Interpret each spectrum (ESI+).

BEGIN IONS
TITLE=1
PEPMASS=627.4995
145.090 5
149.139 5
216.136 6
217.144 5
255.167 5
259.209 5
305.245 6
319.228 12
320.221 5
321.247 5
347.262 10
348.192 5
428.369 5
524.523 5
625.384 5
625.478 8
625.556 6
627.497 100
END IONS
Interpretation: Unassigned. Observed at 13.6 min.

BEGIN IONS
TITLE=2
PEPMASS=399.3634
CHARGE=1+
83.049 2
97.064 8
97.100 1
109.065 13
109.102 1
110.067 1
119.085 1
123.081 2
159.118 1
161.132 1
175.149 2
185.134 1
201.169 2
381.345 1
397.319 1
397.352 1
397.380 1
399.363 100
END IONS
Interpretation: Likely formula C28H46O ([M+H]+, ion C28H47O+). Observed at 13.3 min.
Candidates for C28H46O [M+H]+, with the chance of each: campest-4-en-3-one, CC(C)C(C)CCC(C)C1CCC2C3CCC4=CC(=O)CCC4(C)C3CCC12C: 19%; CCC(C)CCCC(C)C1CCC2C3CCC4=CC(=O)CCC4(C)C3CCC12C: 14%; CC(C)CCCC(C)C1CCC2C3C(C)CC4=CC(=O)CCC4(C)C3CCC12C: 9%; CC(C)CCCC(C)C1CCC2(C)C3CCC4=CC(=O)CCC4(C)C3CCC12C: 4%; CCC(CCCC1CCC2C3CCC4=CC(=O)CCC4(C)C3CCC12C)C(C)C: 4%; other: 50%
Peak formulas, by exact mass: m/z 83.049 C5H7O+; m/z 97.064 C6H9O+; m/z 97.100 C7H13+; m/z 109.065 C7H9O+; m/z 109.102 C8H13+; m/z 119.085 C9H11+; m/z 123.081 C8H11O+; m/z 159.118 C12H15+; m/z 161.132 C12H17+; m/z 175.149 C13H19+; m/z 185.134 C14H17+; m/z 399.363 precursor

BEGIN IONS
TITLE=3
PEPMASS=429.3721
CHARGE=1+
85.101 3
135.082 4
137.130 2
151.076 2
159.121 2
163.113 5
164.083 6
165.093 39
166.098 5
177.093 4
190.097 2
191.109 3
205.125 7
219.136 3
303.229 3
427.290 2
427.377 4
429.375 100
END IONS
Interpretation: Composition C29H49O2+; not identified further. Observed at 13.5 min.
Peak formulas, by exact mass: m/z 85.101 C6H13+; m/z 135.082 C9H11O+; m/z 151.076 C9H11O2+; m/z 163.113 C11H15O+; m/z 165.093 C10H13O2+; m/z 429.375 precursor

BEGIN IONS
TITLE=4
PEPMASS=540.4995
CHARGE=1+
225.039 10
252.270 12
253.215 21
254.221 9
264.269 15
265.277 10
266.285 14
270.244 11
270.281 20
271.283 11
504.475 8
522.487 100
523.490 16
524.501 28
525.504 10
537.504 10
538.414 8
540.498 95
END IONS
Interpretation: Composition C33H66NO4+; not identified further. Observed at 12.8 min.
Peak formulas, by exact mass: m/z 252.270 C17H34N+; m/z 253.215 C16H29O2+; m/z 264.269 C18H34N+; m/z 266.285 C18H36N+; m/z 270.244 C16H32NO2+; m/z 270.281 C17H36NO+; m/z 504.475 C33H62NO2+ loss of 2 H2O; m/z 522.487 C33H64NO3+ loss of H2O; m/z 540.498 precursor

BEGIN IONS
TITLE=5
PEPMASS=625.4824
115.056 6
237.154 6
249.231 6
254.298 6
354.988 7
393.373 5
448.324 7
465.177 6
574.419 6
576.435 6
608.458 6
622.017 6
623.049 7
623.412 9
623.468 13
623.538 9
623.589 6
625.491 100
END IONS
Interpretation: Not annotated. Observed at 13.3 min.

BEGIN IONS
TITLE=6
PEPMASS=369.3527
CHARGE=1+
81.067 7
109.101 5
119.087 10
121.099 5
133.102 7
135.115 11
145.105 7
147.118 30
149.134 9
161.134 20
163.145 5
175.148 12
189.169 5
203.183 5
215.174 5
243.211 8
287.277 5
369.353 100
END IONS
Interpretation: Composition C27H45+; not identified further. Class: Steroids and steroid derivatives. Observed at 13.2 min.
Peak formulas, by exact mass: m/z 109.101 C8H13+; m/z 119.087 C9H11+; m/z 133.102 C10H13+; m/z 147.118 C11H15+; m/z 149.134 C11H17+; m/z 161.134 C12H17+; m/z 175.148 C13H19+; m/z 243.211 C18H27+; m/z 369.353 precursor

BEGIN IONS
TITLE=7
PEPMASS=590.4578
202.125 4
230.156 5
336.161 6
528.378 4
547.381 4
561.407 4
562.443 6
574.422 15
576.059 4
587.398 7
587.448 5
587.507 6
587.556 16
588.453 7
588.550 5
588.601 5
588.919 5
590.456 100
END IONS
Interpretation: Not annotated. Observed at 13.1 min.

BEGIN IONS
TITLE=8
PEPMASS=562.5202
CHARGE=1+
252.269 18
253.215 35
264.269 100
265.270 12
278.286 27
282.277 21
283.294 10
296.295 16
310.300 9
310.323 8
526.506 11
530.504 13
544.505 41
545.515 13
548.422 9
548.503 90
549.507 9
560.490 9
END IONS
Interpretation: Lipid: Cer 18:1;O2/18:2 (C36H67NO3, [M+H]+). Observed at 13.3 min.
Peak formulas, by exact mass: m/z 252.269 C17H34N+; m/z 253.215 C16H29O2+; m/z 264.269 C18H34N+; m/z 278.286 C19H36N+; m/z 296.295 C19H38NO+; m/z 548.503 C35H66NO3+ loss of CH2

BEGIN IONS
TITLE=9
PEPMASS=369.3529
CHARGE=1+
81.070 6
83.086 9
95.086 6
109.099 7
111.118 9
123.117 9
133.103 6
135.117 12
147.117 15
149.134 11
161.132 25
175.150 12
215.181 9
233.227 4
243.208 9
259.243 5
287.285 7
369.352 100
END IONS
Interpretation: Composition C27H45+; not identified further. Class: Steroids and steroid derivatives. Observed at 13.4 min.
Peak formulas, by exact mass: m/z 81.070 C6H9+; m/z 83.086 C6H11+; m/z 95.086 C7H11+; m/z 111.118 C8H15+; m/z 123.117 C9H15+; m/z 135.117 C10H15+; m/z 147.117 C11H15+; m/z 149.134 C11H17+; m/z 161.132 C12H17+; m/z 175.150 C13H19+; m/z 215.181 C16H23+; m/z 233.227 C17H29+; m/z 259.243 C19H31+; m/z 369.352 precursor

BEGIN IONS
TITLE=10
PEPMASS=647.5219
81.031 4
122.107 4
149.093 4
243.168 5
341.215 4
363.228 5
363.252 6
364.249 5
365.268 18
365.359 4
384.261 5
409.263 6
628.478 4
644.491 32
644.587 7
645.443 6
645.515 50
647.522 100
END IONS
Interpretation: Unassigned. Observed at 12.7 min.

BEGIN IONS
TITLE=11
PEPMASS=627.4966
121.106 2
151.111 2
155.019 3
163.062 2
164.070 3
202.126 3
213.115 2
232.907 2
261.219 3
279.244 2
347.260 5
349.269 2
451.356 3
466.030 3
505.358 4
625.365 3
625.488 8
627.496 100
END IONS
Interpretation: Unassigned. Observed at 13.6 min.

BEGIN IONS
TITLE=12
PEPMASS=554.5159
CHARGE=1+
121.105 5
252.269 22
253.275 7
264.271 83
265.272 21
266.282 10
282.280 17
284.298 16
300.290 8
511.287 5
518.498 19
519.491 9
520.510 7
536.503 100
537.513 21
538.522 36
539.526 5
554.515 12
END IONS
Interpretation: Likely formula C34H67NO4 ([M+H]+, ion C34H68NO4+). Class: Organooxygen compounds. Observed at 13.3 min.
Peak formulas, by exact mass: m/z 252.269 C17H34N+; m/z 264.271 C18H34N+; m/z 282.280 C18H36NO+; m/z 284.298 C18H38NO+; m/z 300.290 C18H38NO2+; m/z 518.498 C34H64NO2+ loss of 2 H2O; m/z 536.503 C34H66NO3+ loss of H2O; m/z 554.515 precursor

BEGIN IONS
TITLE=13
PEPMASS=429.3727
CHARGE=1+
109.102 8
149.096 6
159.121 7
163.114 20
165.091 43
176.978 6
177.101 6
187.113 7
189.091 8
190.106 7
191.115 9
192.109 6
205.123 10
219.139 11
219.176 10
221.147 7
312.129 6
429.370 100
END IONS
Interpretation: Composition C29H49O2+; not identified further. Observed at 13.3 min.
Peak formulas, by exact mass: m/z 109.102 C8H13+; m/z 149.096 C10H13O+; m/z 163.114 C11H15O+; m/z 165.091 C10H13O2+; m/z 187.113 C13H15O+; m/z 189.091 C12H13O2+; m/z 205.123 C13H17O2+; m/z 219.139 C14H19O2+; m/z 219.176 C15H23O+; m/z 429.370 precursor

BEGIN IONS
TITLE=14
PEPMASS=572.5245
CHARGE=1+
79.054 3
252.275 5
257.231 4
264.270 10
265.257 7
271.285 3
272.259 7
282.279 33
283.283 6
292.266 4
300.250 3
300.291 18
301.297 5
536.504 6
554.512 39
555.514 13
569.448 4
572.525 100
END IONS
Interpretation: Likely formula C34H69NO5 ([M+H]+, ion C34H70NO5+). Observed at 12.8 min.
Peak formulas, by exact mass: m/z 79.054 C6H7+; m/z 264.270 C18H34N+; m/z 272.259 C16H34NO2+; m/z 282.279 C18H36NO+; m/z 292.266 C19H34NO+; m/z 300.291 C18H38NO2+; m/z 536.504 C34H66NO3+ loss of 2 H2O; m/z 554.512 C34H68NO4+ loss of H2O; m/z 572.525 precursor

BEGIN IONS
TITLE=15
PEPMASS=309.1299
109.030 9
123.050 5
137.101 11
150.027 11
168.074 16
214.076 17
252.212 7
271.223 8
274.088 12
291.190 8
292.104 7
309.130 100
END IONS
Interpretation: Unknown. Observed at 12.4 min.

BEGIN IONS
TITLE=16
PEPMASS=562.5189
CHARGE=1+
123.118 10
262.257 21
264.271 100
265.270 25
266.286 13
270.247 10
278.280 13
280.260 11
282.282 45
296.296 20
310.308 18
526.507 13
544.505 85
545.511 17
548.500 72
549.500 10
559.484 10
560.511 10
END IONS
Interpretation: Lipid: Cer 18:1;O2/18:2 (C36H67NO3, [M+H]+). Observed at 13.4 min.
Peak formulas, by exact mass: m/z 123.118 C9H15+; m/z 264.271 C18H34N+; m/z 266.286 C18H36N+; m/z 282.282 C18H36NO+; m/z 296.296 C19H38NO+

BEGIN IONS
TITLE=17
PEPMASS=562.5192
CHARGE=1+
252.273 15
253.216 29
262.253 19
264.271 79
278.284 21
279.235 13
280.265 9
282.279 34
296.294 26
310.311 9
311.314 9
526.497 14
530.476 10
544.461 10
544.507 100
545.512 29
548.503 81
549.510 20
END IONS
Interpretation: Cer 18:1;O2/18:2, C36H67NO3, [M+H]+; ceramide by its class-specific fragments. Double-bond positions are not determined. Observed at 13.3 min.
Peak formulas, by exact mass: m/z 253.216 C16H29O2+; m/z 262.253 C18H32N+; m/z 264.271 C18H34N+; m/z 278.284 C19H36N+; m/z 280.265 C18H34NO+; m/z 282.279 C18H36NO+; m/z 296.294 C19H38NO+; m/z 310.311 C20H40NO+; m/z 526.497 C36H64NO+ loss of 2 H2O; m/z 544.507 C36H66NO2+ loss of H2O; m/z 548.503 C35H66NO3+ loss of CH2

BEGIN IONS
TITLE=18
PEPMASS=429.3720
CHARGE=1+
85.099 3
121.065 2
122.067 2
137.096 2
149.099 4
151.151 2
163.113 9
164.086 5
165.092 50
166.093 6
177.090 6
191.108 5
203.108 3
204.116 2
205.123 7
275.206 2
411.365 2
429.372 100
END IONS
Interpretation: Composition C29H49O2+; not identified further. Class: Prenol lipids. Observed at 13.5 min.
Candidates for C29H48O2 [M+H]+, with the chance of each: Cc1c(C)c2c(c(C)c1O)CCC(C)(C=CCC(C)CCCC(C)CCCC(C)C)O2: 26%; other: 74%
Peak formulas, by exact mass: m/z 137.096 C9H13O+; m/z 163.113 C11H15O+; m/z 165.092 C10H13O2+; m/z 177.090 C11H13O2+; m/z 191.108 C12H15O2+; m/z 203.108 C13H15O2+; m/z 205.123 C13H17O2+; m/z 429.372 precursor

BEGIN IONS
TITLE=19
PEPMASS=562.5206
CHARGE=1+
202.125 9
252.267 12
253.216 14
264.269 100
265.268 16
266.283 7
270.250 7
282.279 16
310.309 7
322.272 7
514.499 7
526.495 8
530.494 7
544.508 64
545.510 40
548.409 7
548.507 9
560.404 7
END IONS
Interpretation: Head-group and chain ions give ceramide: Cer 18:1;O2/18:2, C36H67NO3, [M+H]+. Observed at 13.3 min.
Peak formulas, by exact mass: m/z 202.125 C13H16NO+; m/z 252.267 C17H34N+; m/z 253.216 C16H29O2+; m/z 264.269 C18H34N+; m/z 266.283 C18H36N+; m/z 282.279 C18H36NO+; m/z 310.309 C20H40NO+; m/z 322.272 C20H36NO2+; m/z 514.499 C35H64NO+ loss of CH4O2; m/z 526.495 C36H64NO+ loss of 2 H2O; m/z 530.494 C35H64NO2+ loss of CH4O; m/z 544.508 C36H66NO2+ loss of H2O; m/z 548.507 C35H66NO3+ loss of CH2

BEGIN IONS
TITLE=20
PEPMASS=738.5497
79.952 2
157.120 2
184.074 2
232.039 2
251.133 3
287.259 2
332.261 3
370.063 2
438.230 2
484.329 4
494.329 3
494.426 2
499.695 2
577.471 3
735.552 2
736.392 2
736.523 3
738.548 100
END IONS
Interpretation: Not annotated. Observed at 12.3 min.

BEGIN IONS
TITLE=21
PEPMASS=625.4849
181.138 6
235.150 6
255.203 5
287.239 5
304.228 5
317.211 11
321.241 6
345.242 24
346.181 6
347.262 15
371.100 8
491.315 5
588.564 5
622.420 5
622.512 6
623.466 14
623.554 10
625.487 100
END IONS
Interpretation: Not annotated. Observed at 13.3 min.

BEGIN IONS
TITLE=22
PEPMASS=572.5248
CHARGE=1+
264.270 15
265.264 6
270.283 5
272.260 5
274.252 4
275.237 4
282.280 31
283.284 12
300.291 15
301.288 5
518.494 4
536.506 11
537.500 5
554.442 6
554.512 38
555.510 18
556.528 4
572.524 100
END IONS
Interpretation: Likely formula C34H69NO5 ([M+H]+, ion C34H70NO5+). Observed at 12.8 min.
Peak formulas, by exact mass: m/z 264.270 C18H34N+; m/z 272.260 C16H34NO2+; m/z 275.237 C19H31O+; m/z 282.280 C18H36NO+; m/z 300.291 C18H38NO2+; m/z 301.288 C22H37+; m/z 518.494 C34H64NO2+ loss of 3 H2O; m/z 536.506 C34H66NO3+ loss of 2 H2O; m/z 554.512 C34H68NO4+ loss of H2O; m/z 572.524 precursor

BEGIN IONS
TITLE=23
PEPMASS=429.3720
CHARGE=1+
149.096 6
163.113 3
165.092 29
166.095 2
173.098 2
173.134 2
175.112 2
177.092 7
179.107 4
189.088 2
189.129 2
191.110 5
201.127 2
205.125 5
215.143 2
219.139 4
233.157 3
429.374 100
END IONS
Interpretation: Composition C29H49O2+; not identified further. Class: Prenol lipids. Observed at 12.7 min.
Candidates for C29H48O2 [M+H]+, with the chance of each: Cc1c(C)c2c(c(C)c1O)CCC(C)(C=CCC(C)CCCC(C)CCCC(C)C)O2: 26%; other: 74%
Peak formulas, by exact mass: m/z 149.096 C10H13O+; m/z 163.113 C11H15O+; m/z 165.092 C10H13O2+; m/z 175.112 C12H15O+; m/z 177.092 C11H13O2+; m/z 179.107 C11H15O2+; m/z 189.129 C13H17O+; m/z 201.127 C14H17O+; m/z 215.143 C15H19O+; m/z 219.139 C14H19O2+; m/z 429.374 precursor

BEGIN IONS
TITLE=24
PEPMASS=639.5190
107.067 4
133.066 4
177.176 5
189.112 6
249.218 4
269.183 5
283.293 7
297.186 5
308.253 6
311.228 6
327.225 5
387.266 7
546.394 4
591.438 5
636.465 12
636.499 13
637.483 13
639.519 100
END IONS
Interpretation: Not annotated. Observed at 13.5 min.

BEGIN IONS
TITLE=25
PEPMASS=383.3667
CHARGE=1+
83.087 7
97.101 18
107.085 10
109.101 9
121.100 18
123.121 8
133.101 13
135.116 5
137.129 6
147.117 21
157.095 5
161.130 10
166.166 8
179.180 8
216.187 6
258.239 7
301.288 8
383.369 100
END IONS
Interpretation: Composition C28H47+; not identified further. Observed at 13.5 min.
Candidates, with the chance of each: Campesterol, CC(C)C(C)CCC(C)C1CCC2C3CC=C4CC(O)CCC4(C)C3CCC12C as [M+H-H2O]+: 24%; CCC(C=CC(C)C1CCC2C3CC=C4CCCCC4(C)C3CCC12C)CC as [M+H]+: 8%; CC1=CC2=CCC3C(CCC4(C)C(C(C)CCCC(C)C)CCC34)C2(C)CC1 as [M+H]+: 8%; other: 60%
Peak formulas, by exact mass: m/z 83.087 C6H11+; m/z 97.101 C7H13+; m/z 107.085 C8H11+; m/z 109.101 C8H13+; m/z 133.101 C10H13+; m/z 135.116 C10H15+; m/z 147.117 C11H15+; m/z 179.180 C13H23+; m/z 301.288 C22H37+ loss of C6H10; m/z 383.369 precursor

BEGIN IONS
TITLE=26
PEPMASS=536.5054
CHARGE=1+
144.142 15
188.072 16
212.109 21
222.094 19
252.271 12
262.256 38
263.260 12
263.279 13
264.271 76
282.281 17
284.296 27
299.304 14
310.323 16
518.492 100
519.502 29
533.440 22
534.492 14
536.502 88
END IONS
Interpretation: ceramide; Cer 34:2;O2; C34H65NO3; [M+H]+. Sum composition; the individual chains are not resolved. Observed at 13.4 min.
Peak formulas, by exact mass: m/z 252.271 C17H34N+; m/z 264.271 C18H34N+; m/z 282.281 C18H36NO+; m/z 284.296 C18H38NO+; m/z 518.492 C34H64NO2+ loss of H2O; m/z 536.502 precursor

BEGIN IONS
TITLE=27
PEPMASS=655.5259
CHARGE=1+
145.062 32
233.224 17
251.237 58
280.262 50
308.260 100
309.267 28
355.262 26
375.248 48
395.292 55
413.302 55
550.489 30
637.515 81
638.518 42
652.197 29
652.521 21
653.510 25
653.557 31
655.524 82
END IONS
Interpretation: Likely formula C37H70N2O7 ([M+H]+, ion C37H71N2O7+). Class: Carboxylic acids and derivatives. Observed at 13.1 min.
Candidates for C37H70N2O7 [M+H]+, with the chance of each: CC(C)CCCCCCCCCCCC(=O)OC(CCCCCCCCCCCC(C)C)CC(=O)NCC(=O)NC(CO)C(=O)O: 43%; NAGlySer 15:0/17:0, CCCCCCCCCCCCCCC(=O)OC(CCCCCCCC)CCCCCCCC(=O)NCC(=O)NC(CO)C(=O)O: 9%; CCCC(C)CCCCCCCCCC(CC(=O)NCC(=O)NC(CO)C(=O)O)OC(=O)CCCCCCCCCCCC(C)C: 4%; other: 44%
Peak formulas, by exact mass: m/z 145.062 C5H9N2O3+; m/z 233.224 C12H29N2O2+; m/z 251.237 C17H31O+; m/z 308.260 C19H34NO2+; m/z 375.248 C18H35N2O6+; m/z 395.292 C22H39N2O4+; m/z 413.302 C22H41N2O5+; m/z 550.489 C34H64NO4+; m/z 637.515 C37H69N2O6+ loss of H2O; m/z 655.524 precursor

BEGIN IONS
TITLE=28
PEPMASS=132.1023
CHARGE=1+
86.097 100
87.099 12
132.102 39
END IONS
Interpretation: Likely formula C6H13NO2 ([M+H]+, ion C6H14NO2+). Class: Carboxylic acids and derivatives. Observed at 12.8 min.
Candidates for C6H13NO2 [M+H]+, with the chance of each: Leucine, CC(C)CC(N)C(=O)O: 28%; Isoleucine, CCC(C)C(N)C(=O)O: 8%; other: 64%
Peak formulas, by exact mass: m/z 86.097 C5H12N+ loss of CH2O2; m/z 132.102 precursor

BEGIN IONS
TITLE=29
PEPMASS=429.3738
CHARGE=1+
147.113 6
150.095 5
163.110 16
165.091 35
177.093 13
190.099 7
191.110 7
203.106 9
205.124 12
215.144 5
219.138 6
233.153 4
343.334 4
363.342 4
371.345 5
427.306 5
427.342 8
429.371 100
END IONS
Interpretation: Composition C29H49O2+; not identified further. Observed at 13.2 min.
Peak formulas, by exact mass: m/z 165.091 C10H13O2+; m/z 177.093 C11H13O2+; m/z 203.106 C13H15O2+; m/z 205.124 C13H17O2+; m/z 215.144 C15H19O+; m/z 219.138 C14H19O2+; m/z 233.153 C15H21O2+; m/z 429.371 precursor

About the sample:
Organism or sample type: Mus musculus
Mass spectrometer: maXis
Preparation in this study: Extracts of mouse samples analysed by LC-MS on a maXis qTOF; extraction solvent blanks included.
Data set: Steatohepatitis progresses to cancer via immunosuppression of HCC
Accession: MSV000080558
